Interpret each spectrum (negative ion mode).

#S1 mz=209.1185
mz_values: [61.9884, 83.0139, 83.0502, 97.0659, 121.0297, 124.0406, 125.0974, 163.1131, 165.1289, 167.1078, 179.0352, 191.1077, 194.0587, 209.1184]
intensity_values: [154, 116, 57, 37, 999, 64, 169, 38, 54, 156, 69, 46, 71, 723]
annotation: [null, "C4H3O2-", "C5H7O-", null, "C7H5O2- (loss of C5H12O)", null, "C8H13O- (loss of C4H4O2)", null, "C11H17O- (loss of CO2)", "C10H15O2- (loss of C2H2O)", null, "C12H15O2- (loss of H2O)", null, "C12H17O3- (precursor)"]
Annotation: Ion formula C12H17O3-; adduct and structure open. (p = 1.00). CE 27.5.

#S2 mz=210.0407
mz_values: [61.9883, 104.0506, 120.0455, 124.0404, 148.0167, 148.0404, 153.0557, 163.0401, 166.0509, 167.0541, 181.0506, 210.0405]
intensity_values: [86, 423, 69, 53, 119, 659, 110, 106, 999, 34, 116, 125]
annotation: [null, "C7H6N-", "C7H6NO- (loss of C2H2O4)", "C6H6NO2- (loss of C3H2O3)", null, "C8H6NO2- (loss of CH2O3)", null, null, "C8H8NO3- (loss of CO2)", null, null, "C9H8NO5- (precursor)"]
Annotation: C9H8NO5-; most likely C9H9NO5 as [M-H]-. No structure assigned. (p = 0.94). CE 27.5.
Chance of each structure for C9H9NO5 [M-H]-: Betalamic acid, O=CC=C1C=C(C(=O)O)NC(C(=O)O)C1 0.07; O=C(O)C(=O)C=CC1=CNC(C(=O)O)C1 0.06; O=CC(C(=O)O)=C1C=CNC(C(=O)O)C1 0.05; none of these 0.82

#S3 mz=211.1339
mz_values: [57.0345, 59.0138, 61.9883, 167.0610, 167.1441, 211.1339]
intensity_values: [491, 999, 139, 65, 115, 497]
annotation: ["C3H5O-", "C2H3O2-", null, null, "C11H19O- (loss of CO2)", "C12H19O3- (precursor)"]
Annotation: Ion formula C12H19O3-; adduct and structure open. (p = 1.00). CE 27.5.

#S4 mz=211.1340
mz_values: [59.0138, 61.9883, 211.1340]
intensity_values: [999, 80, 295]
annotation: ["C2H3O2-", null, "C12H19O3- (precursor)"]
Annotation: C12H19O3-; most likely C12H20O3 as [M-H]-. No structure assigned. (p = 0.97). CE 27.5.

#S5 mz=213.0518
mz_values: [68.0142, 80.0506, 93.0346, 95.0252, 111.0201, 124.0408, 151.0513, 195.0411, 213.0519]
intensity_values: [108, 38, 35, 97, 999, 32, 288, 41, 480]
annotation: ["C3H2NO-", null, null, "C4H3N2O-", "C4H3N2O2-", null, "C7H7N2O2- (loss of CH2O3)", "C8H7N2O4- (loss of H2O)", "C8H9N2O5- (precursor)"]
Annotation: C8H9N2O5-; most likely C8H10N2O5 as [M-H]-. No structure assigned. (p = 0.98). CE 27.5.
Chance of each structure for C8H10N2O5 [M-H]-: O=C(O)CC(O)Cn1c(=O)cc[nH]c1=O (in silico) 0.08; 4-(2,4-dioxopyrimidin-1-yl)-3-hydroxybutanoic acid, O=C(O)CC(O)Cn1ccc(=O)[nH]c1=O 0.04; none of these 0.88

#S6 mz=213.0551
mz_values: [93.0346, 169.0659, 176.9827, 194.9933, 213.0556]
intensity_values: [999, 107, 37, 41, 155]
annotation: ["C6H5O-", "C12H9O- (loss of CO2)", null, null, "C13H9O3- (precursor)"]
Annotation: C13H9O3-; most likely C13H10O3 as [M-H]-. No structure assigned. (p = 1.00). CE 27.5.
Chance of each structure for C13H10O3 [M-H]-: Phenyl salicylate, O=C(Oc1ccccc1)c1ccccc1O 0.30; 3-Phenoxybenzoic acid, O=C(O)c1cccc(Oc2ccccc2)c1 0.10; Diphenyl carbonate, O=C(Oc1ccccc1)Oc1ccccc1 0.06; 4-phenoxybenzoic acid, O=C(O)c1ccc(Oc2ccccc2)cc1 0.04; none of these 0.50

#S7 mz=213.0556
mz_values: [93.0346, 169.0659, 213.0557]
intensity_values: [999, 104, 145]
annotation: ["C6H5O-", "C12H9O- (loss of CO2)", "C13H9O3- (precursor)"]
Annotation: C13H9O3-; most likely C13H10O3 as [M-H]-. No structure assigned. (p = 1.00). CE 27.5.
Chance of each structure for C13H10O3 [M-H]-: Phenyl salicylate, O=C(Oc1ccccc1)c1ccccc1O 0.30; 3-Phenoxybenzoic acid, O=C(O)c1cccc(Oc2ccccc2)c1 0.10; Diphenyl carbonate, O=C(Oc1ccccc1)Oc1ccccc1 0.06; 4-phenoxybenzoic acid, O=C(O)c1ccc(Oc2ccccc2)cc1 0.04; none of these 0.50

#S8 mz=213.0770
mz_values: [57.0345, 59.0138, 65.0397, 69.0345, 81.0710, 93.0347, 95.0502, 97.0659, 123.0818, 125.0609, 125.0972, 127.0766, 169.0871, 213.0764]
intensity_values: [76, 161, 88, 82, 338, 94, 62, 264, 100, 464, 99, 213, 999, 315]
annotation: ["C3H5O-", "C2H3O2-", "C5H5-", "C4H5O-", "C6H9-", "C6H5O-", "C6H7O-", "C6H9O-", "C8H11O- (loss of C2H2O4)", "C7H9O2- (loss of C3H4O3)", "C8H13O- (loss of C2O4)", "C7H11O2- (loss of C3H2O3)", "C9H13O3- (loss of CO2)", "C10H13O5- (precursor)"]
Annotation: Ion formula C10H13O5-; adduct and structure open. (p = 1.00). CE 27.5.

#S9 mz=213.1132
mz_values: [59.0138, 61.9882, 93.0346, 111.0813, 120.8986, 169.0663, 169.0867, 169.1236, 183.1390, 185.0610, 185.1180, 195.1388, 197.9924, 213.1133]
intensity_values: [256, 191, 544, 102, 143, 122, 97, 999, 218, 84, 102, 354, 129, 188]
annotation: ["C2H3O2-", null, "C6H5O-", "C7H11O-", null, null, "C9H13O3- (loss of C2H4O)", "C10H17O2- (loss of CO2)", null, null, "C10H17O3- (loss of CO)", null, null, "C11H17O4- (precursor)"]
Annotation: Ion formula C11H17O4-; adduct and structure open. (p = 0.99). CE 27.5.

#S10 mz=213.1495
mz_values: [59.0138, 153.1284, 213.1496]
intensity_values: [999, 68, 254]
annotation: ["C2H3O2-", "C10H17O- (loss of C2H4O2)", "C12H21O3- (precursor)"]
Annotation: Ion formula C12H21O3-; adduct and structure open. (p = 0.91). CE 27.5.

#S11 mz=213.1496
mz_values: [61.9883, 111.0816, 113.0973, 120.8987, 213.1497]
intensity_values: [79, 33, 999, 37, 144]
annotation: [null, null, "C7H13O-", null, "C12H21O3- (precursor)"]
Annotation: C12H21O3-; most likely C12H22O3 as [M-H]-. No structure assigned. (p = 0.92). CE 27.5.

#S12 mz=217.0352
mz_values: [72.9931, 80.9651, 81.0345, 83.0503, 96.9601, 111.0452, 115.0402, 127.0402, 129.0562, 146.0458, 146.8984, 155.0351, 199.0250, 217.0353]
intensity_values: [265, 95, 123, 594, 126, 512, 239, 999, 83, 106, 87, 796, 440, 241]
annotation: ["C2HO3-", null, "C5H5O-", "C5H7O-", null, "C6H7O2-", "C5H7O3-", "C6H7O3- (loss of C2H2O4)", "C6H9O3- (loss of C2O4)", null, null, "C7H7O4- (loss of CH2O3)", "C8H7O6- (loss of H2O)", "C8H9O7- (precursor)"]
Annotation: C8H9O7-; most likely C8H10O7 as [M-H]-. No structure assigned. (p = 0.96). CE 27.5.
Chance of each structure for C8H10O7 [M-H]-: 1-hydroxypent-2-ene-1,2,5-tricarboxylic acid, O=C(O)CCC=C(C(=O)O)C(O)C(=O)O 0.10; O=C(O)CCC(CC(=O)C(=O)O)C(=O)O (in silico) 0.06; 3-(carboxymethyl)-2-oxohexanedioic acid, O=C(O)CCC(CC(=O)O)C(=O)C(=O)O 0.05; O=C1CCC(CC(O)C(=O)O)(C(=O)O)O1 (in silico) 0.03; none of these 0.76

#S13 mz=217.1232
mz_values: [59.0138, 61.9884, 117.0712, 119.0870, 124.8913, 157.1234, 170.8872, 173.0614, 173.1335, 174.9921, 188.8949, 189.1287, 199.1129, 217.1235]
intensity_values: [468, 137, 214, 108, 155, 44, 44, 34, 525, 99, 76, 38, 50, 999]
annotation: ["C2H3O2-", null, "C9H9-", "C9H11- (loss of C5H6O2)", null, null, null, "C11H9O2- (loss of C3H8)", "C13H17- (loss of CO2)", null, null, "C13H17O- (loss of CO)", "C14H15O- (loss of H2O)", "C14H17O2- (precursor)"]
Annotation: Ion formula C14H17O2-; adduct and structure open. (p = 0.97). CE 27.5.

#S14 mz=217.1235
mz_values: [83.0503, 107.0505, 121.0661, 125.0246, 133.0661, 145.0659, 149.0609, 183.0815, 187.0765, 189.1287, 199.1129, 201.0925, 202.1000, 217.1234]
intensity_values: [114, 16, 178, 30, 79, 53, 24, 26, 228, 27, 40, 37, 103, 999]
annotation: ["C5H7O-", "C7H7O-", "C8H9O- (loss of C6H8O)", null, "C9H9O- (loss of C5H8O)", "C10H9O- (loss of C4H8O)", "C9H9O2- (loss of C5H8)", "C13H11O- (loss of CH6O)", "C12H11O2- (loss of C2H6)", "C13H17O- (loss of CO)", "C14H15O- (loss of H2O)", "C13H13O2- (loss of CH4)", "C13H14O2-•", "C14H17O2- (precursor)"]
Annotation: C14H17O2-; most likely C14H18O2 as [M-H]-. No structure assigned. (p = 0.99). CE 27.5.
Chance of each structure for C14H18O2 [M-H]-: 3,6,7,8a-tetramethyl-5,8-dihydro-4aH-naphthalene-1,4-dione, CC1=CC(=O)C2(C)CC(C)=C(C)CC2C1=O 0.07; 2,6,7,8a-tetramethyl-5,8-dihydro-4aH-naphthalene-1,4-dione, CC1=CC(=O)C2CC(C)=C(C)CC2(C)C1=O 0.06; 3,7-dimethyltricyclo[6.3.1.02,6]dodec-2-ene-4,12-dione, CC1=C2C3CCCC(C3=O)C(C)C2CC1=O 0.04; Nardoaristolone B, CC1CC(=O)C=C2C(=O)C3C(C3(C)C)C21C 0.04; none of these 0.79

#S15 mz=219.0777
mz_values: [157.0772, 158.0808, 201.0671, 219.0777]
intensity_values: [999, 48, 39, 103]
annotation: ["C10H9N2- (loss of CH2O3)", null, null, "C11H11N2O3- (precursor)"]
Annotation: C11H11N2O3-; most likely C11H12N2O3 as [M-H]-. No structure assigned. (p = 0.99). CE 27.5.
Chance of each structure for C11H12N2O3 [M-H]-: O=C(O)C1CC2(O)c3ccccc3NC2N1 0.30; Oxindolylalanine, NC(CC1C(=O)Nc2ccccc21)C(=O)O 0.20; O=C(O)C1CC2c3ccccc3NOC2N1 0.06; none of these 0.44

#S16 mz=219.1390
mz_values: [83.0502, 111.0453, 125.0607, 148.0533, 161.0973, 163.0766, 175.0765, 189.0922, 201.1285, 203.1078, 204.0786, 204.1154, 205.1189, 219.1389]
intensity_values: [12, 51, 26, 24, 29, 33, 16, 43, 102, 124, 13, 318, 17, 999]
annotation: [null, "C6H7O2-", "C7H9O2- (loss of C7H10)", null, "C11H13O- (loss of C3H6O)", "C10H11O2- (loss of C4H8)", "C11H11O2- (loss of C3H8)", "C12H13O2- (loss of C2H6)", "C14H17O- (loss of H2O)", "C13H15O2- (loss of CH4)", null, "C13H16O2-•", null, "C14H19O2- (precursor)"]
Annotation: C14H19O2-; most likely C14H20O2 as [M-H]-. No structure assigned. (p = 0.99). CE 27.5.
Chance of each structure for C14H20O2 [M-H]-: CC1=C2C(CC1=O)CC1(O)CCC(C)(C)C21 0.18; CC1(C)CCC=CC2=C(O)C(=O)CCC21C 0.06; CC1=CC(=O)C2(C)CC(C)=C(C)CC2C1O 0.05; none of these 0.71

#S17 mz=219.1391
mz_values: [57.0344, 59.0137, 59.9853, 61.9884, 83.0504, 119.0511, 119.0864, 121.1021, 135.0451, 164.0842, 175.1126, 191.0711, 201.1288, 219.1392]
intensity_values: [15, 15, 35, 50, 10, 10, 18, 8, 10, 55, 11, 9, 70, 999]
annotation: ["C3H5O-", "C2H3O2-", null, null, "C5H7O-", "C8H7O-", "C9H11-", "C9H13- (loss of C5H6O2)", "C8H7O2- (loss of C6H12)", "C10H12O2-•", "C12H15O- (loss of C2H4O)", null, "C14H17O- (loss of H2O)", "C14H19O2- (precursor)"]
Annotation: Ion formula C14H19O2-; adduct and structure open. (p = 0.96). CE 27.5.

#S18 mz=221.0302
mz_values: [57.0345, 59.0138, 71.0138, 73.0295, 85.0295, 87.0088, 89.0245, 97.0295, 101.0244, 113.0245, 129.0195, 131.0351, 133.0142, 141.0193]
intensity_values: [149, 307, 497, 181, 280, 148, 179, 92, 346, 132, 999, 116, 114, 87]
annotation: ["C3H5O-", "C2H3O2-", "C3H3O2-", "C3H5O2-", "C4H5O2-", "C3H3O3-", "C3H5O3-", "C5H5O2-", "C4H5O3-", "C5H5O3-", "C5H5O4- (loss of C2H4O4)", "C5H7O4- (loss of C2H2O4)", "C4H5O5- (loss of C3H4O3)", "C6H5O4- (loss of CH4O4)"]
Annotation: C7H9O8-; most likely C7H10O8 as [M-H]-. No structure assigned. (p = 0.98). CE 27.5.
Chance of each structure for C7H10O8 [M-H]-: 3-Deoxy-lyxo-heptulosaric acid, O=C(O)C1OC(O)(C(=O)O)CC(O)C1O 0.04; 2,3,4-trihydroxy-6-oxoheptanedioic acid, O=C(O)C(=O)CC(O)C(O)C(O)C(=O)O 0.04; 2,3,4,5-tetrahydroxy-6,7-dioxoheptanoic acid, O=CC(=O)C(O)C(O)C(O)C(O)C(=O)O 0.03; 3,4,5-trihydroxyoxane-2,6-dicarboxylic acid, O=C(O)C1OC(C(=O)O)C(O)C(O)C1O 0.03; none of these 0.86

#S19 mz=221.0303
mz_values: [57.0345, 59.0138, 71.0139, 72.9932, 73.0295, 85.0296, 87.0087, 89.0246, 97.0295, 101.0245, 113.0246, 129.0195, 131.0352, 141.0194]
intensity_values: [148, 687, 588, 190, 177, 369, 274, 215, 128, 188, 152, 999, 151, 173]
annotation: ["C3H5O-", "C2H3O2-", "C3H3O2-", "C2HO3-", "C3H5O2-", "C4H5O2-", "C3H3O3-", "C3H5O3-", "C5H5O2-", "C4H5O3-", "C5H5O3-", "C5H5O4- (loss of C2H4O4)", "C5H7O4- (loss of C2H2O4)", "C6H5O4- (loss of CH4O4)"]
Annotation: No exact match. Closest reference: Gluconic acid, O=C(O)C(O)C(O)C(O)C(O)CO ([M-H-H2O]- 177.0405), shifted by +43.9898 (+CO2). (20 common, 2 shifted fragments) Ion formula C7H9O8-. The scaffold is a hypothesis. CE 27.5.

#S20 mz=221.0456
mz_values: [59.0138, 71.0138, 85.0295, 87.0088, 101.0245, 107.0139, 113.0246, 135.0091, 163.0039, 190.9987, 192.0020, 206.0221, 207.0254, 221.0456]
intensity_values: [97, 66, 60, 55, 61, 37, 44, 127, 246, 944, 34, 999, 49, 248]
annotation: [null, null, null, null, null, null, null, null, null, null, null, "C10H6O5-•", null, "C11H9O5- (precursor)"]
Annotation: Level 2: Isofraxidin | C11H10O5 | [M-H]- | COc1cc2ccc(=O)oc2c(OC)c1O. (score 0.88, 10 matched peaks). CE 27.5.

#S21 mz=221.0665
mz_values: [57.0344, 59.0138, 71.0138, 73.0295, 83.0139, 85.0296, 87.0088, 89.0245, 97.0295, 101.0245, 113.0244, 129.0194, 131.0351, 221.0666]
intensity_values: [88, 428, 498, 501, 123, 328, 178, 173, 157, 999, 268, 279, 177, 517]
annotation: ["C3H5O-", "C2H3O2-", "C3H3O2-", "C3H5O2-", "C4H3O2-", "C4H5O2-", "C3H3O3-", "C3H5O3-", "C5H5O2-", "C4H5O3-", "C5H5O3-", "C5H5O4- (loss of C3H8O3)", "C5H7O4- (loss of C3H6O3)", "C8H13O7- (precursor)"]
Annotation: C8H13O7-; most likely C8H14O7 as [M-H]-. No structure assigned. (p = 0.93). CE 27.5.
Chance of each structure for C8H14O7 [M-H]-: CC(=O)OC(C(=O)CO)C(O)C(O)CO (in silico) 0.11; [(3S,4R,5R)-3,4,5,6-tetrahydroxy-2-oxohexyl] acetate, CC(=O)OCC(=O)C(O)C(O)C(O)CO 0.03; none of these 0.86

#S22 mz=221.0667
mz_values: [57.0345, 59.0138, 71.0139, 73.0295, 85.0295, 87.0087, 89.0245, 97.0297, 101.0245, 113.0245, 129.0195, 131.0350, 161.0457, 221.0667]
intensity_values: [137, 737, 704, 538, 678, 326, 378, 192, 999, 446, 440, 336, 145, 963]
annotation: ["C3H5O-", "C2H3O2-", "C3H3O2-", "C3H5O2-", "C4H5O2-", "C3H3O3-", "C3H5O3-", "C5H5O2-", "C4H5O3-", "C5H5O3-", "C5H5O4- (loss of C3H8O3)", "C5H7O4- (loss of C3H6O3)", "C6H9O5- (loss of C2H4O2)", "C8H13O7- (precursor)"]
Annotation: Ion formula C8H13O7-; adduct and structure open. (p = 1.00). CE 27.5.

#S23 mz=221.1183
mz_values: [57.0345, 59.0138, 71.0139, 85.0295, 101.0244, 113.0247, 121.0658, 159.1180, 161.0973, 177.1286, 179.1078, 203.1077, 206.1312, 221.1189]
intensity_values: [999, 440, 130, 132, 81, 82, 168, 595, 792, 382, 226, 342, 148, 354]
annotation: ["C3H5O-", "C2H3O2-", "C3H3O2-", "C4H5O2-", "C4H5O3-", "C5H5O3-", "C8H9O-", "C12H15- (loss of CH2O3)", "C11H13O- (loss of C2H4O2)", "C12H17O- (loss of CO2)", "C11H15O2- (loss of C2H2O)", "C13H15O2- (loss of H2O)", null, "C13H17O3- (precursor)"]
Annotation: Ion formula C13H17O3-; adduct and structure open. (p = 0.99). CE 27.5.

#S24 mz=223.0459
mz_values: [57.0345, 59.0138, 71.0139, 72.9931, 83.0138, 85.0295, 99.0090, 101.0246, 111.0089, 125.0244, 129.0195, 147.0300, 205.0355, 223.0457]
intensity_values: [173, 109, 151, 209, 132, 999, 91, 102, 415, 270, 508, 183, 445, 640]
annotation: ["C3H5O-", "C2H3O2-", "C3H3O2-", "C2HO3-", "C4H3O2-", "C4H5O2-", "C4H3O3-", "C4H5O3-", "C5H3O3-", "C6H5O3- (loss of CH6O5)", "C5H5O4- (loss of C2H6O4)", "C5H7O5- (loss of C2H4O3)", "C7H9O7- (loss of H2O)", "C7H11O8- (precursor)"]
Annotation: C7H11O8-; most likely C7H12O8 as [M-H]-. No structure assigned. Likely class: Organooxygen compounds. (p = 0.98). CE 27.5.
Chance of each structure for C7H12O8 [M-H]-: 2,3,5-trihydroxy-4-methoxyhexanedioic acid, COC(C(O)C(=O)O)C(O)C(O)C(=O)O 0.40; 2,3,5,6-tetrahydroxyheptanedioic acid, O=C(O)C(O)C(O)CC(O)C(O)C(=O)O 0.05; 2,3,4,5-tetrahydroxy-3-methylhexanedioic acid, CC(O)(C(O)C(=O)O)C(O)C(O)C(=O)O 0.04; 2,3,4,5-tetrahydroxy-2-methylhexanedioic acid, CC(O)(C(=O)O)C(O)C(O)C(O)C(=O)O 0.03; none of these 0.48

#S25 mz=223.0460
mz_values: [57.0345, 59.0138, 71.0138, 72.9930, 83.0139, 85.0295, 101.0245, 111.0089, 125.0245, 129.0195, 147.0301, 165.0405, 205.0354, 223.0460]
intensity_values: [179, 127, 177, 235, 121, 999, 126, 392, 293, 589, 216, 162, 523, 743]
annotation: ["C3H5O-", "C2H3O2-", "C3H3O2-", "C2HO3-", "C4H3O2-", "C4H5O2-", "C4H5O3-", "C5H3O3-", "C6H5O3- (loss of CH6O5)", "C5H5O4- (loss of C2H6O4)", "C5H7O5- (loss of C2H4O3)", "C5H9O6- (loss of C2H2O2)", "C7H9O7- (loss of H2O)", "C7H11O8- (precursor)"]
Annotation: C7H11O8-; most likely C7H12O8 as [M-H]-. No structure assigned. Likely class: Organooxygen compounds. (p = 0.98). CE 27.5.
Chance of each structure for C7H12O8 [M-H]-: 2,3,5-trihydroxy-4-methoxyhexanedioic acid, COC(C(O)C(=O)O)C(O)C(O)C(=O)O 0.40; 2,3,5,6-tetrahydroxyheptanedioic acid, O=C(O)C(O)C(O)CC(O)C(O)C(=O)O 0.05; 2,3,4,5-tetrahydroxy-3-methylhexanedioic acid, CC(O)(C(O)C(=O)O)C(O)C(O)C(=O)O 0.04; 2,3,4,5-tetrahydroxy-2-methylhexanedioic acid, CC(O)(C(=O)O)C(O)C(O)C(O)C(=O)O 0.03; none of these 0.48

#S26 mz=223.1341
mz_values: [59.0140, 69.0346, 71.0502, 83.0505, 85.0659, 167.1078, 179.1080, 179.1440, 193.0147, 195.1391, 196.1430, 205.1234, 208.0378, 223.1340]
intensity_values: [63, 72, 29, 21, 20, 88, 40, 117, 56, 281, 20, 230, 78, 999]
annotation: ["C2H3O2-", "C4H5O-", "C4H7O-", "C5H7O-", "C5H9O-", "C10H15O2- (loss of C3H4O)", "C11H15O2- (loss of C2H4O)", "C12H19O- (loss of CO2)", null, "C12H19O2- (loss of CO)", null, "C13H17O2- (loss of H2O)", null, "C13H19O3- (precursor)"]
Annotation: Ion formula C13H19O3-; adduct and structure open. (p = 1.00). CE 27.5.

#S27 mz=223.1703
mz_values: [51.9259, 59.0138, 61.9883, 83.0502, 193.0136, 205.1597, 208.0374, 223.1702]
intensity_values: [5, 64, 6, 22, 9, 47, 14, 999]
annotation: [null, "C2H3O2-", null, "C5H7O-", null, "C14H21O- (loss of H2O)", null, "C14H23O2- (precursor)"]
Annotation: Ion formula C14H23O2-; adduct and structure open. (p = 1.00). CE 27.5.

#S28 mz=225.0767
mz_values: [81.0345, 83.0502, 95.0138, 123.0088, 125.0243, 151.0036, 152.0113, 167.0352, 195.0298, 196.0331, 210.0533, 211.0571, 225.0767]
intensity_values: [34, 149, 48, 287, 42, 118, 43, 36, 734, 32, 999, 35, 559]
annotation: [null, "C5H7O-", "C5H3O2-", null, "C6H5O3-", null, null, null, "C9H7O5- (loss of C2H6)", null, "C10H10O5-•", null, "C11H13O5- (precursor)"]
Annotation: C11H13O5-; most likely C11H14O5 as [M-H]-. No structure assigned. (p = 0.99). CE 27.5.
Chance of each structure for C11H14O5 [M-H]-: 2-hydroxy-1-(4-hydroxy-3,5-dimethoxyphenyl)propan-1-one, COc1cc(C(=O)C(C)O)cc(OC)c1O 0.18; none of these 0.82

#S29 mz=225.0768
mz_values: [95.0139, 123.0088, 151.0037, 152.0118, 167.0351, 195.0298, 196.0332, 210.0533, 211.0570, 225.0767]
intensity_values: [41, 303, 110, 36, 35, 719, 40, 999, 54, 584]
annotation: ["C5H3O2-", null, null, null, null, "C9H7O5- (loss of C2H6)", null, "C10H10O5-•", null, "C11H13O5- (precursor)"]
Annotation: C11H13O5-; most likely C11H14O5 as [M-H]-. No structure assigned. (p = 1.00). CE 27.5.
Chance of each structure for C11H14O5 [M-H]-: 2-hydroxy-1-(4-hydroxy-3,5-dimethoxyphenyl)propan-1-one, COc1cc(C(=O)C(C)O)cc(OC)c1O 0.18; none of these 0.82

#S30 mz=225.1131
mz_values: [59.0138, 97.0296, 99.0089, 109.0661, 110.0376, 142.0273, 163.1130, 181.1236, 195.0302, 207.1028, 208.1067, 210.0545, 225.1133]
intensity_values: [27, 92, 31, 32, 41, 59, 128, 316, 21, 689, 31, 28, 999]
annotation: ["C2H3O2-", "C5H5O2-", null, "C7H9O-", null, null, "C11H15O- (loss of CH2O3)", "C11H17O2- (loss of CO2)", null, "C12H15O3- (loss of H2O)", null, null, "C12H17O4- (precursor)"]
Annotation: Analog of 5-(4-methyl-5-oxo-2H-furan-3-yl)pentanoic acid (CC1=C(CCCCC(=O)O)COC1=O); mass difference +28.0313, +C2H4. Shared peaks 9, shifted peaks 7. Formula C12H18O4, [M-H]-. The scaffold is a hypothesis. CE 27.5.

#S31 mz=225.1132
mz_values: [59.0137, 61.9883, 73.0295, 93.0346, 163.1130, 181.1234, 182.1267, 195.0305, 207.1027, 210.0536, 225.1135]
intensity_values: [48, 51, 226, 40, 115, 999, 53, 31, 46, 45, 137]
annotation: ["C2H3O2-", null, "C3H5O2-", "C6H5O-", "C11H15O- (loss of CH2O3)", "C11H17O2- (loss of CO2)", null, null, "C12H15O3- (loss of H2O)", null, "C12H17O4- (precursor)"]
Annotation: C12H17O4-; most likely C12H18O4 as [M-H]-. No structure assigned. (p = 0.96). CE 27.5.

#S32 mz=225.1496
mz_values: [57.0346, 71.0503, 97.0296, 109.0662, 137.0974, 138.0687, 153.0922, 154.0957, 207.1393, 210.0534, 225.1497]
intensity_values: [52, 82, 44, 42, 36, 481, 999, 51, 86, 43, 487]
annotation: ["C3H5O-", "C4H7O-", "C5H5O2-", "C7H9O-", null, "C8H10O2-•", "C9H13O2- (loss of C4H8O)", null, "C13H19O2- (loss of H2O)", null, "C13H21O3- (precursor)"]
Annotation: Ion formula C13H21O3-; adduct and structure open. (p = 1.00). CE 27.5.

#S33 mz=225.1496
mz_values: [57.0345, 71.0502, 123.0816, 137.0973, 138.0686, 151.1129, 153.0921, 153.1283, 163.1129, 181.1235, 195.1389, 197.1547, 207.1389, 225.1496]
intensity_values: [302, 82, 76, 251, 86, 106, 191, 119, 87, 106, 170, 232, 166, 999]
annotation: ["C3H5O-", "C4H7O-", "C8H11O-", "C9H13O- (loss of C4H8O2)", "C8H10O2-•", "C10H15O- (loss of C3H6O2)", "C9H13O2- (loss of C4H8O)", "C10H17O- (loss of C3H4O2)", "C11H15O- (loss of C2H6O2)", "C11H17O2- (loss of C2H4O)", "C12H19O2- (loss of CH2O)", "C12H21O2- (loss of CO)", "C13H19O2- (loss of H2O)", "C13H21O3- (precursor)"]
Annotation: Ion formula C13H21O3-; adduct and structure open. (p = 1.00). CE 27.5.

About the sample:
Organism listed for the study: Laurus nobilis
Acquired on: Q Exactive
Study: Reference metabolome of Laurus nobilis, several tissues, redundant spectra removed
